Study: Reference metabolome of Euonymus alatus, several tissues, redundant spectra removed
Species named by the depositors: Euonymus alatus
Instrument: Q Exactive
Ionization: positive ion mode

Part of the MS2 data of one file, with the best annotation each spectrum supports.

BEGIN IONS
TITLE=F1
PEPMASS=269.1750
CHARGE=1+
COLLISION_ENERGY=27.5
57.0344 35 C3H5O+
67.0551 76 C5H7+
69.0707 32 C5H9+
79.0550 47 C6H7+
81.0706 100 C6H9+
93.0705 73 C7H9+
95.0862 25 C7H11+
107.0861 37 C8H11+
149.1327 55 C11H17+
269.1743 38 precursor
END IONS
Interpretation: Composition C15H25O4+; not identified further. (p = 1.00)

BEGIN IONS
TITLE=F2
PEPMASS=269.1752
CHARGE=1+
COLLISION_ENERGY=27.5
57.0344 40 C3H5O+
67.0551 74 C5H7+
69.0708 31 C5H9+
79.0550 46 C6H7+
81.0707 100 C6H9+
93.0706 73 C7H9+
95.0862 23 C7H11+
107.0861 35 C8H11+
149.1328 51 C11H17+
269.1751 36 precursor
END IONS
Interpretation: Composition C15H25O4+; not identified further. (p = 1.00)

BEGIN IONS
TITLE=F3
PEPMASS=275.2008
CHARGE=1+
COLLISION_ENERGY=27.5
79.0551 19 C6H7+
81.0706 20 C6H9+
91.0549 48 C7H7+
105.0704 69 C8H9+
119.0859 38 C9H11+
131.0858 18 C10H11+
133.1014 48 C10H13+
145.1015 17 C11H13+
147.1170 27 C11H15+
275.2009 100 precursor
END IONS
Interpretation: Composition C18H27O2+; not identified further. Likely class: Fatty Acyls. (p = 1.00)

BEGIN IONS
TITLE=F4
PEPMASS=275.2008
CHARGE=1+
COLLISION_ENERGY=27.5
81.0706 17 C6H9+
91.0549 44 C7H7+
93.0706 16 C7H9+
105.0704 66 C8H9+
119.0859 35 C9H11+
131.0859 17 C10H11+
133.1015 40 C10H13+
145.1014 21 C11H13+
147.1171 25 C11H15+
275.2009 100 precursor
END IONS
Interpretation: Composition C18H27O2+; not identified further. Likely class: Fatty Acyls. (p = 1.00)

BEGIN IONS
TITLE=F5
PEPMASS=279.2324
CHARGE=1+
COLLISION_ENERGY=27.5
67.0552 100 C5H7+
69.0708 8 C5H9+
79.0551 11 C6H7+
81.0707 97 C6H9+
93.0706 9 C7H9+
95.0862 67 C7H11+
109.1018 42 C8H13+
123.1173 23 C9H15+
137.1330 9 C10H17+
279.2323 30 precursor
END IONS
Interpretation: Composition C18H31O2+; not identified further. Likely class: Fatty Acyls. (p = 1.00)

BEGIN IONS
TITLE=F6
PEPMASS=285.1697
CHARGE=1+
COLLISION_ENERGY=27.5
67.0551 34 C5H7+
81.0706 100 C6H9+
91.0549 26 C7H7+
105.0704 34 C8H9+
119.0859 24 C9H11+
121.1015 21 C9H13+
123.1172 31 C9H15+
147.1170 73 C11H15+
165.1277 37 C11H17O+
285.1693 37 precursor
END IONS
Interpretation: Composition C15H25O5+; not identified further. (p = 0.99)

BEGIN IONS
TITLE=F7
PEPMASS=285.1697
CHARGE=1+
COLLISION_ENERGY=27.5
67.0551 31 C5H7+
81.0706 100 C6H9+
91.0549 33 C7H7+
95.0862 23 C7H11+
105.0703 37 C8H9+
119.0859 31 C9H11+
123.1171 29 C9H15+
147.1169 71 C11H15+
165.1277 35 C11H17O+
285.1685 36 precursor
END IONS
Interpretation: Composition C15H25O5+; not identified further. (p = 0.99)

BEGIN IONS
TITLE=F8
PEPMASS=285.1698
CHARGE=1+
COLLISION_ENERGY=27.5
67.0551 37 C5H7+
81.0706 100 C6H9+
91.0548 27 C7H7+
105.0704 41 C8H9+
119.0859 31 C9H11+
121.1015 23 C9H13+
123.1172 32 C9H15+
147.1170 79 C11H15+
165.1276 40 C11H17O+
285.1691 39 precursor
END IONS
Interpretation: Composition C15H25O5+; not identified further. (p = 0.99)

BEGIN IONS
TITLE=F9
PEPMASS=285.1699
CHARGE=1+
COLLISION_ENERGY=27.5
67.0552 32 C5H7+
81.0707 100 C6H9+
91.0550 27 C7H7+
105.0705 41 C8H9+
119.0860 29 C9H11+
121.1017 21 C9H13+
123.1173 30 C9H15+
147.1171 76 C11H15+
165.1278 39 C11H17O+
285.1700 39 precursor
END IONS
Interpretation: Composition C15H25O5+; not identified further. (p = 0.99)

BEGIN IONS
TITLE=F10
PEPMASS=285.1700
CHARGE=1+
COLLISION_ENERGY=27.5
67.0551 40 C5H7+
81.0707 100 C6H9+
91.0549 28 C7H7+
105.0704 47 C8H9+
119.0859 29 C9H11+
123.1172 35 C9H15+
147.1170 81 C11H15+
165.1278 35 C11H17O+
198.1493 33
285.1694 44 precursor
END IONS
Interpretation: Composition C15H25O5+; not identified further. (p = 0.99)

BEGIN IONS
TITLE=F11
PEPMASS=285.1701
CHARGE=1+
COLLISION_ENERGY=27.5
67.0552 36 C5H7+
79.0551 21 C6H7+
81.0707 100 C6H9+
91.0550 28 C7H7+
105.0705 40 C8H9+
119.0860 30 C9H11+
123.1173 32 C9H15+
147.1171 77 C11H15+
165.1279 39 C11H17O+
285.1698 41 precursor
END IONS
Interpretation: Composition C15H25O5+; not identified further. (p = 0.99)

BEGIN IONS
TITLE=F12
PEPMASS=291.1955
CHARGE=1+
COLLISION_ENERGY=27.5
67.0551 62 C5H7+
79.0550 71 C6H7+
81.0706 100 C6H9+
91.0548 54 C7H7+
95.0498 62 C6H7O+
105.0704 43 C8H9+
109.0652 98 C7H9O+
135.0807 68 C9H11O+
139.0392 47
291.1954 73 precursor
END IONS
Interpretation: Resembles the [M+H-H2O]+ spectrum of FA 18:3;O2 (m/z 293.2111); the precursor differs by -H2. That gives C18H27O3+. The scaffold is a hypothesis.

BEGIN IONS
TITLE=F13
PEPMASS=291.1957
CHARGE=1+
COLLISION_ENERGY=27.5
67.0551 58 C5H7+
79.0550 74 C6H7+
81.0706 55 C6H9+
91.0549 60 C7H7+
93.0705 54 C7H9+
95.0862 46 C7H11+
109.0652 58 C7H9O+
135.0806 91 C9H11O+
273.1852 51 C18H25O2+ (H2O lost)
291.1957 100 precursor
END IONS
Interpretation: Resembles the [M+H-H2O]+ spectrum of FA 18:3;O2 (m/z 293.2111); the precursor differs by -H2. That gives C18H27O3+. The link is tentative.

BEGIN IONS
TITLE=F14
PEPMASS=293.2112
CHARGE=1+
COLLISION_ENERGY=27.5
55.0552 64 C4H7+
67.0551 36 C5H7+
79.0550 86 C6H7+
93.0705 41 C7H9+
97.1018 32 C7H13+
107.0497 46 C7H7O+
107.0860 66 C8H11+
125.0964 32 C8H13O+
149.0963 100 C10H13O+
275.2008 92 C18H27O2+ (H2O lost)
END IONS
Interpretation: Ion C18H29O3+, likely [M+H]+ of C18H28O3; structure open. (p = 0.76)

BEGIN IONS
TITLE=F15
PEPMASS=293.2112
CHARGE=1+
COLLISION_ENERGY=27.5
55.0552 31 C4H7+
67.0551 25 C5H7+
79.0550 46 C6H7+
81.0706 28 C6H9+
91.0549 32 C7H7+
93.0705 27 C7H9+
97.1018 22 C7H13+
105.0704 37 C8H9+
107.0860 100 C8H11+
275.2009 84 C18H27O2+ (H2O lost)
END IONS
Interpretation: Composition C18H29O3+; not identified further. (p = 0.98)

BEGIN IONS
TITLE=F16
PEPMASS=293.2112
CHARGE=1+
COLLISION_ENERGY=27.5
55.0552 62 C4H7+
67.0551 75 C5H7+
79.0550 100 C6H7+
81.0706 59 C6H9+
91.0549 59 C7H7+
93.0706 72 C7H9+
95.0862 50 C7H11+
105.0704 46 C8H9+
107.0861 91 C8H11+
275.2007 78 C18H27O2+ (H2O lost)
END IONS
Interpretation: Composition C18H29O3+; not identified further. Likely class: Fatty Acyls. (p = 1.00)

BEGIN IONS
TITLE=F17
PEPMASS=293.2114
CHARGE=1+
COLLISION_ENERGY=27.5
55.0552 75 C4H7+
67.0551 72 C5H7+
79.0550 77 C6H7+
81.0706 55 C6H9+
91.0549 52 C7H7+
95.0862 50 C7H11+
105.0704 52 C8H9+
107.0861 100 C8H11+
275.2008 95 C18H27O2+ (H2O lost)
293.2112 54 precursor
END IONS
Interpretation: Ion C18H29O3+, likely [M+H]+ of C18H28O3; structure open. (p = 0.76)

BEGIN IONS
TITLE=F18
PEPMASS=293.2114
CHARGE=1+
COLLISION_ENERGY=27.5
67.0551 35 C5H7+
79.0550 52 C6H7+
81.0707 56 C6H9+
91.0549 57 C7H7+
93.0705 59 C7H9+
95.0862 33 C7H11+
105.0705 51 C8H9+
107.0860 74 C8H11+
119.0860 42 C9H11+
275.2012 100 C18H27O2+ (H2O lost)
END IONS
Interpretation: Ion C18H29O3+, likely [M+H]+ of C18H28O3; structure open. (p = 0.82)

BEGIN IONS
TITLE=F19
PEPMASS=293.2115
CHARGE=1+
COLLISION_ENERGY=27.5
67.0551 35 C5H7+
79.0551 40 C6H7+
81.0707 100 C6H9+
91.0549 25 C7H7+
93.0706 24 C7H9+
95.0863 24 C7H11+
105.0704 26 C8H9+
109.0653 40 C7H9O+
275.2010 55 C18H27O2+ (H2O lost)
293.2109 40 precursor
END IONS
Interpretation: Composition C18H29O3+; not identified further. Likely class: Fatty Acyls. (p = 1.00)

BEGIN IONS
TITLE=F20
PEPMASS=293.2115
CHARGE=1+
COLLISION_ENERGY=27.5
67.0551 52 C5H7+
79.0550 62 C6H7+
81.0707 50 C6H9+
91.0549 43 C7H7+
93.0705 47 C7H9+
95.0862 40 C7H11+
105.0705 44 C8H9+
107.0861 85 C8H11+
275.2011 100 C18H27O2+ (H2O lost)
293.2119 65 precursor
END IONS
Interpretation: Composition C18H29O3+; not identified further. Likely class: Fatty Acyls. (p = 1.00)

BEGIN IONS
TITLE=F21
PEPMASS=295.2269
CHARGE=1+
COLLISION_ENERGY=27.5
55.0552 35 C4H7+
67.0551 67 C5H7+
69.0707 50 C5H9+
79.0549 46 C6H7+
81.0342 91 C5H5O+
81.0706 68 C6H9+
93.0705 46 C7H9+
95.0497 46 C6H7O+
151.1118 59 C10H15O+
277.2165 100 C18H29O2+ (H2O lost)
END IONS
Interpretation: Composition C18H31O3+; not identified further. (p = 1.00)

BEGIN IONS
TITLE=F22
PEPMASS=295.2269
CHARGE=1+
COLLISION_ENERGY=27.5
55.0187 78 C3H3O+
55.0551 45 C4H7+
67.0551 46 C5H7+
79.0549 34 C6H7+
81.0706 56 C6H9+
93.0705 41 C7H9+
95.0862 36 C7H11+
111.0809 84 C7H11O+
277.2163 100 C18H29O2+ (H2O lost)
295.2265 73 precursor
END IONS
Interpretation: Composition C18H31O3+; not identified further. (p = 1.00)

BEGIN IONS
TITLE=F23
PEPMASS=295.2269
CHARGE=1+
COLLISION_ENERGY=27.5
55.0551 48 C4H7+
67.0551 100 C5H7+
69.0707 38 C5H9+
79.0549 50 C6H7+
81.0706 89 C6H9+
93.0705 70 C7H9+
95.0861 66 C7H11+
107.0860 41 C8H11+
277.2162 70 C18H29O2+ (H2O lost)
295.2264 67 precursor
END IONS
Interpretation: Composition C18H31O3+; not identified further. (p = 1.00)

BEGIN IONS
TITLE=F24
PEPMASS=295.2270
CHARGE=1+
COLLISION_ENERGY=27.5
55.0188 57 C3H3O+
55.0551 56 C4H7+
67.0551 80 C5H7+
79.0550 47 C6H7+
81.0706 77 C6H9+
91.0548 45 C7H7+
93.0705 50 C7H9+
95.0861 52 C7H11+
277.2165 100 C18H29O2+ (H2O lost)
295.2271 56 precursor
END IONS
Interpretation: Composition C18H31O3+; not identified further. (p = 1.00)

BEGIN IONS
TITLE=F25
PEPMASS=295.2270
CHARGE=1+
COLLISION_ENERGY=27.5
67.0551 70 C5H7+
79.0550 56 C6H7+
81.0706 64 C6H9+
93.0705 86 C7H9+
95.0861 52 C7H11+
107.0861 54 C8H11+
109.1016 55 C8H13+
135.1169 42 C10H15+
179.1432 100 C12H19O+
277.2162 58 C18H29O2+ (H2O lost)
END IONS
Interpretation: Ion C18H31O3+, likely [M+H]+ of C18H30O3; structure open. (p = 0.74)

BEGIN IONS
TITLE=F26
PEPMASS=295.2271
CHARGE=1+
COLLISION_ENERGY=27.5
55.0552 32 C4H7+
67.0551 43 C5H7+
79.0550 30 C6H7+
81.0706 43 C6H9+
93.0706 29 C7H9+
95.0862 30 C7H11+
133.0651 100 C9H9O+
165.1280 27 C11H17O+
277.2166 63 C18H29O2+ (H2O lost)
295.2271 90 precursor
END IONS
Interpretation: Composition C18H31O3+; not identified further. (p = 1.00)

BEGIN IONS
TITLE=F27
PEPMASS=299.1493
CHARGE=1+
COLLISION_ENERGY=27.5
55.0552 81 C4H7+
83.0499 72 C5H7O+
85.0292 81 C4H5O2+
101.0603 96 C5H9O2+
125.0965 100 C8H13O+
163.0759 74 C10H11O2+
207.1016 74 C12H15O3+ (C3H8O3 lost)
217.1221 84 C14H17O2+ (CH6O4 lost)
245.1176 89 C15H17O3+ (3 H2O lost)
263.1281 77 C15H19O4+ (2 H2O lost)
END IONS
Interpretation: Ion C15H23O6+, likely [M+H]+ of C15H22O6; structure open. (p = 0.92)

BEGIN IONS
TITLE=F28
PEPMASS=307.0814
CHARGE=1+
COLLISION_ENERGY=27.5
81.0705 3
97.0291 4 C5H5O2+
103.0547 37 C8H7+
131.0494 100 C9H7O+
END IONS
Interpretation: Composition C15H15O7+; not identified further. (p = 0.96)

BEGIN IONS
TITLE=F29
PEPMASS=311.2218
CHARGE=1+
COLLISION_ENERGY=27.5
55.0552 27 C4H7+
57.0708 32 C4H9+
67.0552 32 C5H7+
69.0708 28 C5H9+
81.0706 35 C6H9+
95.0861 29 C7H11+
135.0443 100 C8H7O2+
161.0960 44 C11H13O+
209.1171 64 C12H17O3+
237.1126 43
END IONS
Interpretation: Composition C18H31O4+; not identified further. (p = 1.00)

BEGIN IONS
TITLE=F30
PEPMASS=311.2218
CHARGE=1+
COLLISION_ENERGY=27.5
55.0551 40 C4H7+
57.0708 30 C4H9+
67.0551 46 C5H7+
69.0708 32 C5H9+
81.0706 44 C6H9+
93.0706 31 C7H9+
95.0862 35 C7H11+
209.1173 91 C12H17O3+
237.1124 65
293.2113 100 C18H29O3+ (H2O lost)
END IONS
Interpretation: Composition C18H31O4+; not identified further. (p = 0.99)

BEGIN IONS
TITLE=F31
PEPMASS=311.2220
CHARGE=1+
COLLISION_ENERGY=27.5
57.0708 23 C4H9+
67.0551 48 C5H7+
69.0708 20 C5H9+
81.0706 32 C6H9+
93.0705 22 C7H9+
95.0862 100 C7H11+
159.1019 31 C8H15O3+
209.1175 50 C12H17O3+
237.1125 40
265.2166 62 C17H29O2+ (CH2O2 lost)
END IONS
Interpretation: Composition C18H31O4+; not identified further. (p = 1.00)

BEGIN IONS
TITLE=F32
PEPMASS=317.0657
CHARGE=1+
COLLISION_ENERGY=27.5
153.0184 17 C7H5O4+
228.0416 4 C13H8O4+•
229.0497 7 C13H9O4+ (C3H4O3 lost)
245.0447 4 C13H9O5+ (C3H4O2 lost)
257.0446 5 C14H9O5+ (C2H4O2 lost)
273.0394 4 C14H9O6+ (C2H4O lost)
274.0473 7 C14H10O6+•
285.0396 7 C15H9O6+ (CH4O lost)
302.0423 23 C15H10O7+•
317.0657 100 precursor
END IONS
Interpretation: Composition C16H13O7+; not identified further. Likely class: Flavonoids. (p = 1.00)

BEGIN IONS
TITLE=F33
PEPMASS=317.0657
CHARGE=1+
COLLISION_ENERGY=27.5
153.0184 17 C7H5O4+
228.0416 4 C13H8O4+•
229.0498 7 C13H9O4+ (C3H4O3 lost)
245.0448 4 C13H9O5+ (C3H4O2 lost)
246.0527 4 C13H10O5+•
257.0449 5 C14H9O5+ (C2H4O2 lost)
274.0473 7 C14H10O6+•
285.0399 8 C15H9O6+ (CH4O lost)
302.0423 22 C15H10O7+•
317.0657 100 precursor
END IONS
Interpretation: Composition C16H13O7+; not identified further. (p = 1.00)

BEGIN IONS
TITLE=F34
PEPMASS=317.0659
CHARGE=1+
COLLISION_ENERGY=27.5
153.0184 18 C7H5O4+
228.0421 4 C13H8O4+•
229.0499 8 C13H9O4+ (C3H4O3 lost)
245.0450 4 C13H9O5+ (C3H4O2 lost)
257.0449 5 C14H9O5+ (C2H4O2 lost)
273.0396 4 C14H9O6+ (C2H4O lost)
274.0475 7 C14H10O6+•
285.0397 8 C15H9O6+ (CH4O lost)
302.0424 22 C15H10O7+•
317.0659 100 precursor
END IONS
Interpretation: Composition C16H13O7+; not identified further. Likely class: Flavonoids. (p = 1.00)

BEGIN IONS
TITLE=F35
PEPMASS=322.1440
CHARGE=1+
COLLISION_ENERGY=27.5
70.0297 6 C3H4NO+
72.0452 18 C3H6NO+
91.0549 19 C7H7+
129.0701 82 C10H9+
203.0860 8 C16H11+
205.1014 49 C16H13+
215.0857 22 C17H11+
276.1386 13 C19H18NO+ (CH2O2 lost)
304.1335 100 C20H18NO2+ (H2O lost)
322.1444 35 precursor
END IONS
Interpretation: Composition C20H20NO3+; not identified further. (p = 1.00)

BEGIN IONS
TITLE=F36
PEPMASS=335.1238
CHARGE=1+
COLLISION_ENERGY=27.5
215.1182 18 C13H15N2O+
229.0974 29 C13H13N2O2+
243.1129 34 C14H15N2O2+ (C2H4O4 lost)
245.0923 30 C13H13N2O3+ (C3H6O3 lost)
257.0925 17 C14H13N2O3+ (C2H6O3 lost)
271.1079 100 C15H15N2O3+ (CH2O2 + H2O lost)
287.1028 34 C15H15N2O4+ (CH4O2 lost)
299.1028 29 C16H15N2O4+ (2 H2O lost)
317.1134 62 C16H17N2O5+ (H2O lost)
335.1241 16 precursor
END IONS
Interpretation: Ion C16H19N2O6+, likely [M+H]+ of C16H18N2O6; structure open. (p = 0.83)

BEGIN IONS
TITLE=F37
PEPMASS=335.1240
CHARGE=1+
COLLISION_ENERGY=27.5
69.0707 100 C5H9+
97.0654 17 C6H9O+
150.0552 76 C8H8NO2+
166.0501 28 C8H8NO3+
218.1179 26 C13H16NO2+
228.1026 18 C14H14NO2+
246.1129 24 C14H16NO3+ (C2H3NO3 lost)
289.1184 10 C15H17N2O4+ (CH2O2 lost)
317.1139 25 C16H17N2O5+ (H2O lost)
335.1240 18 precursor
END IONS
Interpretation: Composition C16H19N2O6+; not identified further. (p = 0.95)

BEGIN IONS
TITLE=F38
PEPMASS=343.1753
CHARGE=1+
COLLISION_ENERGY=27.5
69.0343 19 C4H5O+
85.0291 36 C4H5O2+
93.0705 11 C7H9+
95.0498 17 C6H7O+
97.0291 12 C5H5O2+
107.0861 13 C8H11+
125.0601 11 C7H9O2+
145.1012 16 C11H13+
163.1119 100 C11H15O+
181.1224 23 C11H17O2+
END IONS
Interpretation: Ion C17H27O7+, likely [M+H]+ of C17H26O7; structure open. (p = 0.75).
Chance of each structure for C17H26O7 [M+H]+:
  Jasmolone glucoside, CCC=CCC1=C(C)C(OC2OC(CO)C(O)C(O)C2O)CC1=O, p=0.13
  other, p=0.87
